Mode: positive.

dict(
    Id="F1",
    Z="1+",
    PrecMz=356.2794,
    data=[(356.2794,100,"C20H38NO4+ precursor"),(58.0651,6,"C3H8N+"),(140.1434,2,"C9H18N+"),(123.1167,1,"C9H15+"),(73.0466,1),(91.0574,1),(228.9589,1),(243.2724,1)]
)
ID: Ion C20H38NO4+, likely [M+H]+ of C20H37NO4; structure open. Likely class: Fatty Acyls. Eluted at 1.7 min. CE 23.
Possible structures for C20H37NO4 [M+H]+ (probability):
  COC(=O)CCCCCCCCC(=O)OC1CC(C)(C)NC(C)(C)C1 (in silico) 0.11
  CCC(C)(CC(C)(C)C(=O)OC)C(=O)OC1CC(C)(C)NC(C)(C)C1 0.03
  something else 0.86

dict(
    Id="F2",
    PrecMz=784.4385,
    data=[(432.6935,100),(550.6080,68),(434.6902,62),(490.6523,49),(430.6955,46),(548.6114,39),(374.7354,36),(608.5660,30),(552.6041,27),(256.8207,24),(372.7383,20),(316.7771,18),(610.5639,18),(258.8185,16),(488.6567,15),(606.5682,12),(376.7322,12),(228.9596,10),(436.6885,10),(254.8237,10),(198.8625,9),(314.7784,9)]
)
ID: No annotation. Eluted at 1.8 min. CE 23.

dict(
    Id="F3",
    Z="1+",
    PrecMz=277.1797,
    data=[(277.1794,100,"C17H25O3+ precursor"),(235.1688,7,"C15H23O2+"),(221.0804,2),(259.1682,2,"C17H23O2+"),(64.8866,2),(173.1327,1,"C13H17+"),(157.0967,1),(128.9829,1),(123.1659,1),(159.0754,1)]
)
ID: The ion is C17H25O3+. Eluted at 1.9 min. CE 23.
Possible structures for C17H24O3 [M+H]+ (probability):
  CCCC12CC3(C(C)=O)CC1(C(C)=O)CC3(C(C)=O)C2 0.19
  CC(=O)OC1C(=O)C(=C(C)C)CC2(C)C1=CCCC2C 0.03
  something else 0.78

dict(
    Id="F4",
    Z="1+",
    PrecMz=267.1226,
    data=[(267.1223,100,"C14H19O5+ precursor"),(107.0491,14,"C7H7O+"),(101.0596,6,"C5H9O2+"),(83.0491,5,"C5H7O+"),(71.0491,3,"C4H7O+"),(159.0805,2,"C11H11O+"),(161.0808,2,"C7H13O4+"),(149.0601,2,"C9H9O2+"),(249.1847,1)]
)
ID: The ion is C14H19O5+. Eluted at 2.0 min. CE 23.

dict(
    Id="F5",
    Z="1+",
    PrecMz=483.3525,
    data=[(59.0491,100,"C3H7O+"),(117.0910,81,"C6H13O2+"),(175.1328,38,"C9H19O3+"),(336.1302,9),(354.1401,8),(115.0754,8,"C6H11O2+"),(57.0335,8,"C3H5O+"),(233.1745,7,"C12H25O4+"),(228.9671,7),(355.1380,6),(308.7625,6),(157.1228,5),(337.1257,4),(69.1003,4)]
)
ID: [M+H]+ of C24H50O9. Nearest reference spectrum PPG (8), CC(O)COC(C)COC(C)COC(C)COC(C)COC(C)COC(C)COC(C)CO; the fit is partial, so an isomer is as likely. Compound class: Organic oxygen compounds / Organooxygen compounds. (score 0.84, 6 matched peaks). Eluted at 2.0 min. CE 23.

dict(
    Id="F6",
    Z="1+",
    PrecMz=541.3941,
    data=[(59.0492,100,"C3H7O+"),(117.0910,83,"C6H13O2+"),(175.1330,38,"C9H19O3+"),(115.0755,16,"C6H11O2+"),(202.0892,11),(233.1741,8,"C12H25O4+"),(228.9615,8),(71.8766,7),(414.8759,7),(162.1877,6),(408.3261,6),(294.1383,6),(489.9759,6),(404.3173,6)]
)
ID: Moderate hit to PPG (9), CC(O)COC(C)COC(C)COC(C)COC(C)COC(C)COC(C)COC(C)COC(C)CO; C27H56O10 as [M+H]+. The formula is firmer than the structure. Class: Organooxygen compounds. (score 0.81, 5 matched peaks). Eluted at 2.0 min. CE 23.

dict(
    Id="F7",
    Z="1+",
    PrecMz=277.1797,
    data=[(277.1794,100,"C17H25O3+ precursor"),(235.1695,7,"C15H23O2+"),(221.1174,1,"C13H17O3+"),(74.1045,1)]
)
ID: The ion is C17H25O3+. Eluted at 2.5 min. CE 23.

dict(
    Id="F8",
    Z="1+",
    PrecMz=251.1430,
    data=[(251.1433,100,"C18H19O+ precursor"),(131.0854,51,"C10H11+"),(135.0805,28,"C9H11O+"),(202.0894,20),(105.0700,19,"C8H9+"),(233.1327,19,"C18H17+"),(228.9716,14),(133.0647,12,"C9H9O+"),(228.9598,11),(235.9534,11),(77.0030,10)]
)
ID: The ion is C18H19O+. Eluted at 3.0 min. CE 23.

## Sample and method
Organism: Homo sapiens
Acquired on: Thermo Orbitrap Exploris 240
Preparation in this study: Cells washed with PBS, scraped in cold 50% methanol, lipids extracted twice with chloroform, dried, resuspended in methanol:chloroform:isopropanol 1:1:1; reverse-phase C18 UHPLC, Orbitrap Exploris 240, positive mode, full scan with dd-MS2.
This injection: treatment: mock infection; time: 24 hours post infection; material: cultured fibroblast cells; strain: HFF-hTERT fibroblasts; chromatography: Reversed phase; Phenomenex Kinetex C18 (100 x 2.1mm,2.6um)
Title: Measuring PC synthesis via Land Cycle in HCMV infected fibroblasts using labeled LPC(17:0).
